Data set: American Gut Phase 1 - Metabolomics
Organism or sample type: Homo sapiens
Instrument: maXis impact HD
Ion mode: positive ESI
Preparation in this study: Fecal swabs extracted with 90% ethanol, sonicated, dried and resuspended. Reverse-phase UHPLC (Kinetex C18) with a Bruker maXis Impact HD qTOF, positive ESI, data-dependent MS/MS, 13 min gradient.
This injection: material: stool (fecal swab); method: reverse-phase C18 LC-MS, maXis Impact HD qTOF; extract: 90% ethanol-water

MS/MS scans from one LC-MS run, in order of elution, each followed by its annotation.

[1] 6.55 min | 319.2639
79.0545 98 C6H7+
81.0682 122
87.0433 271 C4H7O2+
93.0673 61
95.0484 77 C6H7O+
95.0834 83
105.0714 66
113.0595 999 C6H9O2+
114.0639 59
121.0991 158
123.1171 71 C9H15+
135.1162 53 C10H15+
137.1308 52
139.0755 52 C8H11O2+
145.1013 85 C11H13+
147.1175 64 C11H15+
163.1506 60
167.1084 52
173.1334 84 C13H17+
195.1398 82
197.1540 73 C12H21O2+
207.1364 53
223.1699 221 C14H23O2+ (C7H12 lost)
227.1763 54
245.2262 140 C18H29+ (C3H6O2 lost)
283.2413 103 C21H31+ (2 H2O lost)
301.2527 54 C21H33O+ (H2O lost)
319.2633 476 C21H35O2+ (precursor)
Best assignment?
Composition C21H35O2+; not identified further. Estimated probability 1.00.

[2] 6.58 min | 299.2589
81.0695 87 C6H9+
83.0850 113 C6H11+
95.0854 71 C7H11+
97.1008 128 C7H13+
107.0855 44 C8H11+
109.1012 71 C8H13+
111.1162 65 C8H15+
121.1003 30 C9H13+
123.1160 104 C9H15+
125.1327 74 C9H17+
133.1021 37 C10H13+
137.1307 29
139.1481 27 C10H19+
141.1275 356 C9H17O+
142.1314 30
151.1121 34 C10H15O+
165.1277 27
179.1435 45
193.1577 34
235.2430 32 C17H31+ (CH2O2 + H2O lost)
245.2264 135 C18H29+ (3 H2O lost)
253.2532 232 C17H33O+ (CH2O2 lost)
254.2558 55
263.2375 188 C18H31O+ (2 H2O lost)
264.2415 46
281.2476 210 C18H33O2+ (H2O lost)
282.2518 36
299.2591 999 C18H35O3+ (precursor)
Best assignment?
Composition C18H35O3+; not identified further. Estimated probability 1.00.

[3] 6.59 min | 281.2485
79.0536 98 C6H7+
81.0693 364 C6H9+
83.0850 268 C6H11+
95.0861 240 C7H11+
97.1008 290 C7H13+
107.0855 161 C8H11+
109.1012 238 C8H13+
111.1158 122
123.1162 242 C9H15+
125.0948 64
133.0995 84
135.1172 54 C10H15+
137.1324 70 C10H17+
141.1270 999 C9H17O+
142.1306 119
147.1170 66 C11H15+
149.1339 70
151.1122 73 C10H15O+
161.1328 53
165.1275 91 C11H17O+
169.1586 83 C11H21O+
175.1513 58
187.1319 51
235.2425 82 C17H31+ (CH2O2 lost)
245.2261 176 C18H29+ (2 H2O lost)
253.2530 384 C17H33O+ (CO lost)
263.2379 210 C18H31O+ (H2O lost)
281.2468 327 C18H33O2+ (precursor)
What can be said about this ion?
Composition C18H33O2+; not identified further. Estimated probability 1.00.

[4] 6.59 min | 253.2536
79.9656 21
81.0700 99 C6H9+
83.0850 68 C6H11+
95.0854 143 C7H11+
96.0867 34
97.1004 113 C7H13+
98.1014 28
99.0813 16
109.1014 128 C8H13+
110.1064 10
111.1165 89 C8H15+
112.1249 16
123.1175 141 C9H15+
124.1249 17
125.1349 45
127.0752 14
137.1320 89 C10H17+
141.1274 896 C9H17O+
142.1301 44
143.1432 22
151.1475 37 C11H19+
165.1642 15
169.1597 21
194.2001 19
235.2421 145 C17H31+ (H2O lost)
236.2493 30
238.0775 12
253.2524 999 C17H33O+ (precursor)
Which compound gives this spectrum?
Composition C17H33O+; not identified further. Estimated probability 1.00.

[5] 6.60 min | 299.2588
81.0698 84 C6H9+
83.0853 91 C6H11+
95.0853 66 C7H11+
97.1009 99 C7H13+
107.0858 33 C8H11+
109.1013 56 C8H13+
111.1166 79 C8H15+
121.1020 24 C9H13+
123.1166 85 C9H15+
125.1325 39 C9H17+
133.1008 32 C10H13+
137.1324 23 C10H17+
141.1275 271 C9H17O+
151.1123 36 C10H15O+
165.1277 37
179.1434 32
179.1803 26 C13H23+
193.1598 23
235.2438 28
245.2265 121 C18H29+ (3 H2O lost)
246.2297 23
253.2531 200 C17H33O+ (CH2O2 lost)
254.2564 36
263.2374 179 C18H31O+ (2 H2O lost)
264.2412 32
281.2480 204 C18H33O2+ (H2O lost)
282.2523 46
299.2585 999 C18H35O3+ (precursor)
What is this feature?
Composition C18H35O3+; not identified further. Likely class: Fatty Acyls. Estimated probability 1.00.

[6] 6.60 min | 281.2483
79.0531 64
81.0696 270 C6H9+
83.0854 237 C6H11+
85.1007 56 C6H13+
91.0537 61 C7H7+
95.0846 211 C7H11+
97.1005 266 C7H13+
107.0858 177 C8H11+
109.1015 172 C8H13+
111.1166 149 C8H15+
121.1007 71 C9H13+
123.1164 316 C9H15+
125.1327 59 C9H17+
133.1010 102 C10H13+
137.1322 101 C10H17+
141.1274 999 C9H17O+
142.1307 82
151.1127 79 C10H15O+
161.1326 68
165.1274 83 C11H17O+
169.1582 60 C11H21O+
235.2426 61 C17H31+ (CH2O2 lost)
245.2275 201 C18H29+ (2 H2O lost)
253.2533 349 C17H33O+ (CO lost)
254.2582 87
263.2371 202 C18H31O+ (H2O lost)
264.2405 50
281.2480 252 C18H33O2+ (precursor)
Which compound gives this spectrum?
Composition C18H33O2+; not identified further. Estimated probability 1.00.

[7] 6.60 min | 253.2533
81.0700 164 C6H9+
82.0729 12
83.0846 22
84.0877 10
85.0683 9
95.0859 81 C7H11+
97.1008 106 C7H13+
109.1004 101 C8H13+
111.1166 48 C8H15+
113.0972 9
123.1160 151 C9H15+
124.1208 17
125.1315 24
137.1342 51
139.1474 27 C10H19+
141.1272 605 C9H17O+
142.1311 103
151.1486 8
153.1671 14
165.1625 17
169.1567 71
179.1783 10
181.1968 11
183.1723 9
211.2060 9
235.2441 116
236.2460 10
253.2537 999 C17H33O+ (precursor)
Which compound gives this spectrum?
Composition C17H33O+; not identified further. Estimated probability 1.00. Possibly an in-source product of 2.

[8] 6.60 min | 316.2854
81.0695 16
83.0849 35
95.0872 15
97.1002 21
107.0851 19
109.1001 43
111.1176 23
121.1028 14
123.1163 35
125.1342 16
141.1272 158 C9H17O+
142.1325 12
147.1189 13
162.1400 11
164.1504 11
165.1305 14
165.1641 12
169.1223 15
179.1813 15
245.2262 48 C18H29+ (H9NO3 lost)
253.2523 57 C17H33O+ (CH5NO2 lost)
263.2397 67
264.2417 17
281.2473 91 C18H33O2+ (H2O + NH3 lost)
282.2498 23
299.2585 999 C18H35O3+ (NH3 lost)
300.2610 209
301.2678 13
Which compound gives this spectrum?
C18H38NO3+; most likely C18H34O3 as [M+NH4]+. No structure assigned. Likely class: Fatty Acyls. Estimated probability 0.98.
Possible structures for C18H34O3 [M+NH4]+ (probability): 10-Oxooctadecanoic acid, CCCCCCCCC(=O)CCCCCCCCC(=O)O, p=0.28 | FA 18:1+1O, CCCCCCCCC1OC1CCCCCCCC(=O)O, p=0.05 | something else, p=0.67

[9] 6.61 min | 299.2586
81.0694 87 C6H9+
83.0849 88 C6H11+
95.0852 71 C7H11+
97.1011 121 C7H13+
107.0856 36 C8H11+
109.1012 54 C8H13+
111.1168 90 C8H15+
123.1168 103 C9H15+
125.1320 50 C9H17+
133.1015 27 C10H13+
139.1487 26 C10H19+
141.1275 309 C9H17O+
142.1312 25
149.1326 26 C11H17+
151.1124 30 C10H15O+
165.1287 35
179.1441 41
179.1789 26 C13H23+
193.1601 26
235.2435 29 C17H31+ (CH2O2 + H2O lost)
245.2273 115 C18H29+ (3 H2O lost)
253.2527 211 C17H33O+ (CH2O2 lost)
254.2564 33
263.2374 183 C18H31O+ (2 H2O lost)
264.2404 30
281.2479 226 C18H33O2+ (H2O lost)
282.2509 43
299.2586 999 C18H35O3+ (precursor)
Annotation?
Composition C18H35O3+; not identified further. Likely class: Fatty Acyls. Estimated probability 1.00.

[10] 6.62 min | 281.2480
79.0525 55
81.0694 349 C6H9+
83.0850 280 C6H11+
95.0850 225 C7H11+
97.1006 345 C7H13+
107.0851 141 C8H11+
109.1009 154 C8H13+
111.1162 180 C8H15+
119.0856 57 C9H11+
121.1022 78 C9H13+
123.1158 358
125.1339 70
133.1017 102 C10H13+
135.1164 65 C10H15+
141.1272 999 C9H17O+
142.1322 114
161.1323 87
163.1474 61 C12H19+
169.1606 75
179.1447 59
179.1790 71 C13H23+
235.2392 91
245.2281 208
253.2526 334 C17H33O+ (CO lost)
254.2543 72
263.2368 222 C18H31O+ (H2O lost)
264.2426 64
281.2473 254 C18H33O2+ (precursor)
Annotation?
Composition C18H33O2+; not identified further. Estimated probability 1.00.

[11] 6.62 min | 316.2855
81.0729 26
83.0850 72 C6H11+
95.0838 18
97.1005 42 C7H13+
109.1029 33
111.1144 18
123.1162 66 C9H15+
125.1330 17
137.0950 14
137.1323 13
139.1481 20
141.1277 114 C9H17O+
153.1645 15
169.1611 16
171.1442 18
179.1795 18
193.1547 15
235.2420 22
245.2278 44 C18H29+ (H9NO3 lost)
253.2544 69
254.2543 19
263.2366 73 C18H31O+ (2 H2O + NH3 lost)
264.2426 16
281.2482 105 C18H33O2+ (H2O + NH3 lost)
282.2499 22
299.2579 999 C18H35O3+ (NH3 lost)
300.2616 186
301.2615 30
What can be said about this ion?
C18H38NO3+; most likely C18H34O3 as [M+NH4]+. No structure assigned. Likely class: Fatty Acyls. Estimated probability 0.98.
Possible structures for C18H34O3 [M+NH4]+ (probability): 10-Oxooctadecanoic acid, CCCCCCCCC(=O)CCCCCCCCC(=O)O, p=0.28 | FA 18:1+1O, CCCCCCCCC1OC1CCCCCCCC(=O)O, p=0.05 | something else, p=0.67

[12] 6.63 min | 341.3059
81.0699 327 C6H9+
83.0851 150 C6H11+
87.0436 87 C4H7O2+
93.0697 86 C7H9+
95.0851 335 C7H11+
97.0633 78
97.0987 132
101.0582 124
107.0859 94 C8H11+
109.1020 295 C8H13+
121.1005 252 C9H13+
123.1167 199 C9H15+
133.1028 114
135.1178 400 C10H15+
137.1318 256 C10H17+
147.1167 156 C11H15+
161.1342 127
163.1498 83
175.1507 106
191.1819 98
205.1932 178
219.2092 82
247.2456 98
287.2705 493
288.2690 80
305.2840 238 C21H37O+ (2 H2O lost)
323.2960 999 C21H39O2+ (H2O lost)
324.3010 263
Identity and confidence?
C21H41O3+; most likely C21H40O3 as [M+H]+. No structure assigned. Estimated probability 0.96.
Possible structures for C21H40O3 [M+H]+ (probability): henicosa-12,15-diene-1,2,4-triol, CCCCCC=CCC=CCCCCCCCC(O)CC(O)CO, p=0.27 | henicosa-12,15-diene-1,2,3-triol, CCCCCC=CCC=CCCCCCCCCC(O)C(O)CO, p=0.05 | something else, p=0.68

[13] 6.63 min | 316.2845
81.0694 97 C6H9+
97.1023 48
111.0779 22
111.1159 40 C8H15+
121.0992 70
123.1161 91 C9H15+
135.1165 24
139.1120 26
141.1274 305 C9H17O+
142.1320 70
149.1288 48
155.1480 28
163.1456 50
165.1281 23
165.1607 37
175.1500 31
179.1806 26
203.1333 25
211.1755 23
217.1121 26
245.2269 73 C18H29+ (H9NO3 lost)
253.2523 131 C17H33O+ (CH5NO2 lost)
254.2533 49
263.2404 108
281.2496 60
299.2593 999 C18H35O3+ (NH3 lost)
300.2623 224
301.2598 30
Which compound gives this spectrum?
C18H38NO3+; most likely C18H34O3 as [M+NH4]+. No structure assigned. Likely class: Fatty Acyls. Estimated probability 0.95.
Possible structures for C18H34O3 [M+NH4]+ (probability): 10-Oxooctadecanoic acid, CCCCCCCCC(=O)CCCCCCCCC(=O)O, p=0.28 | FA 18:1+1O, CCCCCCCCC1OC1CCCCCCCC(=O)O, p=0.05 | something else, p=0.67

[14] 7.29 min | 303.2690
79.0536 339 C6H7+
81.0328 804 C5H5O+
81.0692 325 C6H9+
83.0858 242 C6H11+
91.0562 167
93.0701 211 C7H9+
95.0496 304 C6H7O+
95.0854 400 C7H11+
97.0645 146 C6H9O+
97.1022 144 C7H13+
109.1012 242 C8H13+
119.0844 335
121.0651 249 C8H9O+
121.1015 256 C9H13+
123.0785 267
131.0836 255
133.1000 240
135.0812 130 C9H11O+
135.1167 457 C10H15+
137.1327 139 C10H17+
145.1016 190 C11H13+
149.1333 149 C11H17+
165.1643 195 C12H21+
173.1324 274 C13H17+
187.1464 163
189.1633 142 C14H21+
285.2603 463
303.2692 999 C21H35O+ (precursor)
Which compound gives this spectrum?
Composition C21H35O+; not identified further. Estimated probability 1.00.
Possible structures for C21H34O [M+H]+ (probability): 2-[(8Z,11Z)-heptadeca-8,11-dienyl]furan, CCCCCC=CCC=CCCCCCCCc1ccco1, p=0.11 | something else, p=0.89

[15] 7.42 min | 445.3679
95.0860 106 C7H11+
97.1014 76 C7H13+
113.0940 57
135.0820 79
135.1187 55
137.1298 77
148.1017 59
149.0957 559 C10H13O+
163.1112 72 C11H15O+
165.0892 871
166.0951 150
187.1107 61 C13H15O+
190.1319 52
203.1135 57
205.1230 274 C13H17O2+
213.1083 49
239.1565 61
245.1469 54
275.2167 67
283.2674 55
357.2799 50 C24H37O2+ (C5H12O lost)
371.3086 49
409.2065 50
427.3575 999 C29H47O2+ (H2O lost)
428.3579 375
429.3695 62
443.3067 50
443.3493 87
What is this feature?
Composition C29H49O3+; not identified further. Estimated probability 0.98.

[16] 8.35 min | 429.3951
81.0705 57 C6H9+
95.0862 19
97.1007 18
98.1020 17
99.1190 19
100.1193 12
109.1016 999 C8H13+
110.1039 78
125.1333 22
127.1119 248 C8H15O+
128.1171 23
137.1339 13
142.8742 26
164.0844 14
165.0903 22
179.0017 25
197.0123 20
267.1976 14
267.2721 18
281.2291 13
354.3382 13
393.3710 175 C26H49O2+ (2 H2O lost)
394.3723 35
411.3824 103 C26H51O3+ (H2O lost)
412.3762 29
427.2408 23
427.3008 77
427.3407 27
Best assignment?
C26H53O4+; most likely C26H52O4 as [M+H]+. No structure assigned. Likely class: Fatty Acyls. Estimated probability 0.97.

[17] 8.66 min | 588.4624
76.0401 63 C2H6NO2+
87.0409 65
99.0793 45
115.1103 167
117.0912 215 C6H13O2+
121.1028 60
149.1176 50 C7H17O3+
159.1211 45
161.1341 54
162.1389 55
175.1336 184 C9H19O3+
177.1266 77 C12H17O+
179.1427 67 C12H19O+
199.1723 63
201.1644 59 C15H21+
203.1737 90
213.1630 52 C16H21+
227.1810 150 C17H23+
233.1786 90
247.1975 47
323.2754 169 C24H35+
324.2794 85
341.2872 168
342.2904 79
398.2954 45
416.3170 999 C26H42NO3+
417.3203 461
418.3216 59
What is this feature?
Composition C36H62NO5+; not identified further. Estimated probability 0.94.
Possible structures for C36H61NO5 [M+H]+ (probability): CCCCCCCCCC(=O)OC1CCC2(C)C(CCC3C2CCC2(C)C(C(C)CCC(=O)NCC(=O)O)CCC32)C1, p=0.15 | CCC(C)(C)C(=O)OC1CCC2(C)C(CCC3C2CCC2(C)C(C(C)CCC(=O)NCC(=O)OC(C)(C)C)CCC32)C1, p=0.06 | something else, p=0.79

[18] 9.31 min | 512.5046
83.0863 48 C6H11+
109.1000 37
133.0823 76
137.1314 35
147.1180 33
199.0908 35
236.2429 36
237.2464 49
240.2691 60 C16H34N+
242.2472 421 C15H32NO+
253.2766 124
254.2601 65
270.2801 612 C17H36NO+
270.3357 41
271.2838 108
283.2581 52
288.2880 55
337.0225 35
377.2621 35
476.4758 128
492.4848 45
494.4937 918 C32H64NO2+ (H2O lost)
495.3320 37
495.4991 221
496.4931 47
510.3696 41
510.4137 72
512.5065 999 C32H66NO3+ (precursor)
Annotation?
C32H66NO3+; most likely C32H65NO3 as [M+H]+. No structure assigned. Likely class: Sphingolipids. Estimated probability 0.95.

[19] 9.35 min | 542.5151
81.0677 69
83.0886 40
87.0429 30
109.1012 32
145.0860 29
175.1354 53
191.0822 25
233.1682 26
235.2408 24
240.2631 32
252.2690 297 C17H34N+
253.2771 43
270.2810 380
271.2795 130
272.2568 76
276.2278 26
288.2979 48
312.2515 32
328.0533 24
446.6794 25
468.5253 22
506.4944 198 C33H64NO2+ (2 H2O lost)
524.3892 36
524.5072 875 C33H66NO3+ (H2O lost)
525.5048 324
540.4562 28
540.5333 83
542.5150 999 C33H68NO4+ (precursor)
Best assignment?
C33H68NO4+; most likely C33H67NO4 as [M+H]+. No structure assigned. Likely class: Sphingolipids. Estimated probability 0.96.

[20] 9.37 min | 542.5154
83.0855 16
87.0442 12
95.0838 29
117.0949 12
153.1321 17
219.2109 13
240.2683 52 C16H34N+
241.2535 11
252.2691 193 C17H34N+
253.2719 57
270.2799 307 C17H36NO+
271.2829 47
272.2611 86
273.2528 11
284.2840 12
288.2860 16
312.2519 29
316.2596 12
476.5084 14
498.0368 11
506.4913 56 C33H64NO2+ (2 H2O lost)
507.5002 35
524.5049 810 C33H66NO3+ (H2O lost)
525.5077 315
526.5080 66
539.4280 18
540.5354 29
542.5154 999 C33H68NO4+ (precursor)
Which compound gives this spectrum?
C33H68NO4+; most likely C33H67NO4 as [M+H]+. No structure assigned. Likely class: Sphingolipids. Estimated probability 0.98.

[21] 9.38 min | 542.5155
81.0685 40
95.0863 20
240.2688 28
252.2710 156
253.2711 52
270.2803 232 C17H36NO+
271.2827 57
271.8708 14
272.2581 78 C16H34NO2+
273.2705 17
288.2780 11
301.0614 12
312.2505 12
313.2571 11
476.4764 11
479.2744 12
505.4352 11
506.4948 62 C33H64NO2+ (2 H2O lost)
507.4999 18
508.4967 14
524.4078 23
524.5049 743 C33H66NO3+ (H2O lost)
525.5104 304
526.5143 47
540.3356 17
540.4144 20
540.5309 22
542.5150 999 C33H68NO4+ (precursor)
Annotation?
C33H68NO4+; most likely C33H67NO4 as [M+H]+. No structure assigned. Likely class: Sphingolipids. Estimated probability 0.98.

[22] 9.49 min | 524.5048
82.0591 36
87.0457 34
88.0752 32
98.9868 54
242.2506 44
252.2613 69
253.2767 48
256.2699 38
264.2690 999 C18H34N+
265.2732 120
282.2782 118 C18H36NO+
283.2798 39
296.0444 38
322.2679 34
359.2063 34
380.9860 32
403.3529 32
452.3984 42
488.4831 70 C33H62NO+ (2 H2O lost)
489.4869 184
505.2384 32
506.4919 465 C33H64NO2+ (H2O lost)
507.4924 315
508.5145 70
511.4200 38
522.3597 36
522.5093 33
522.5964 252
Which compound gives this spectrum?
ceramide; Cer 18:1;O2/15:0; C33H65NO3; [M+H]+. Double-bond positions are not determined.

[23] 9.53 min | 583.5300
97.1009 31
109.1051 27
121.1012 27
125.0962 64 C8H13O+
143.1071 32
149.1320 25
157.1227 42 C9H17O2+
169.1580 33
171.1382 42 C10H19O2+
181.1562 32
185.1578 33
199.1694 41 C12H23O2+
247.2431 55 C18H31+
253.2785 29
265.2535 377 C18H33O+
266.2558 119
283.2645 999 C18H35O2+
284.2667 162
285.2719 53
299.2590 235 C18H35O3+
300.2586 41
311.2947 39
524.5206 43
529.4850 57 C32H65O5+ (C4H6 lost)
530.5010 29
547.5129 37
565.5053 35
581.2847 30
Identity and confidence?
C36H71O5+; most likely C36H70O5 as [M+H]+. No structure assigned. Likely class: Fatty Acyls. Estimated probability 0.94.
Possible structures for C36H70O5 [M+H]+ (probability): 12-(12-hydroxyoctadecanoyloxy)octadecanoic acid, CCCCCCC(O)CCCCCCCCCCC(=O)OC(CCCCCC)CCCCCCCCCCC(=O)O, p=0.13 | 12-(7-hydroxyoctadecanoyloxy)octadecanoic acid, CCCCCCCCCCCC(O)CCCCCC(=O)OC(CCCCCC)CCCCCCCCCCC(=O)O, p=0.06 | something else, p=0.81

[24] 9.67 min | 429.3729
95.0847 78 C7H11+
109.0975 51
110.1072 43
123.1176 31 C9H15+
137.0933 40
138.0997 31
149.0926 58
150.1006 39
163.1090 62
164.0892 51
165.0903 436 C10H13O2+
166.0962 39
172.1297 37
177.0908 53 C11H13O2+
179.1090 44
191.1058 113 C12H15O2+
193.1178 32
202.1577 35
219.1364 50
232.1422 31
233.1526 85 C15H21O2+
234.1404 36
247.1730 38
275.2003 36 C18H27O2+
289.2169 71 C19H29O2+
411.3622 45 C29H47O+ (H2O lost)
427.2988 321
429.3753 999 C29H49O2+ (precursor)
Identity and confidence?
Composition C29H49O2+; not identified further. Estimated probability 0.98.

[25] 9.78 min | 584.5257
135.1175 43 C10H15+
157.1238 71
232.1276 51
233.1848 46
240.2696 94 C16H34N+
252.2725 376
253.2771 51
270.2796 244 C17H36NO+
271.2796 84
282.2750 51
371.2253 59
427.2425 44
441.5099 50
506.4935 118 C33H64NO2+ (C2H6O3 lost)
507.5034 55
518.9818 50
524.1152 51
524.5030 999 C33H66NO3+ (C2H4O2 lost)
525.5055 411
526.5173 122 C33H68NO3+ (C2H2O2 lost)
561.3646 48
566.5154 396 C35H68NO4+ (H2O lost)
567.5252 283
568.5287 106
582.3722 224
582.5393 44
582.8789 91
584.5219 370 C35H70NO5+ (precursor)
Which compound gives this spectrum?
C35H70NO5+; most likely C35H69NO5 as [M+H]+. No structure assigned. Estimated probability 0.94.
